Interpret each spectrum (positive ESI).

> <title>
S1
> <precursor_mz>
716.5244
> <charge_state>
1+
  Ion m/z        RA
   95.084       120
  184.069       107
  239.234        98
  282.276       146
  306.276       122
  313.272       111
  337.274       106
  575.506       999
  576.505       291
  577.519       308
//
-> Composition C39H75NO8P+; not identified further. tR 8.3 min.
Assigned peaks: 313.272 C19H37O3+; 337.274 C21H37O3+; 577.519 C37H69O4+

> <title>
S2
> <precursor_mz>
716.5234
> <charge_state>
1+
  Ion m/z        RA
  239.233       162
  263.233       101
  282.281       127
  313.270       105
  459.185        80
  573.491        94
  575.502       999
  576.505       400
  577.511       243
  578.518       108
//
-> Fragments are those of a phosphatidylethanolamine. Mass fits PE 34:2, C39H74NO8P, as [M+H]+. tR 8.3 min.
Assigned peaks: 575.502 C37H67O4+

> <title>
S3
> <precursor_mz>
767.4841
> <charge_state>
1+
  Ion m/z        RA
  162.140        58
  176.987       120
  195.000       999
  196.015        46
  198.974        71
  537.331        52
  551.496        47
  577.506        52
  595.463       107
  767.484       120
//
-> Likely formula C40H73O10P ([M+Na]+, ion C40H73NaO10P+). Likely class: Glycerophospholipids. tR 11.3 min.

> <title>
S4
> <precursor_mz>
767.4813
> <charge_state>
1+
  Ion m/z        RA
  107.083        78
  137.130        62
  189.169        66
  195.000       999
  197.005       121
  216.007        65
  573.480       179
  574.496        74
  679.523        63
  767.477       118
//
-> Ion formula probably C40H73NaO10P+. tR 11.3 min.

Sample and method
Acquired on: maXis
Study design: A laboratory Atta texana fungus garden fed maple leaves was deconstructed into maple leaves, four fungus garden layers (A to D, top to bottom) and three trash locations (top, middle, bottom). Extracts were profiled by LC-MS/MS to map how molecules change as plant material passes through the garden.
Sample: run type: blank; method: C18 reversed phase LC, maXis Q-TOF, ESI positive
Data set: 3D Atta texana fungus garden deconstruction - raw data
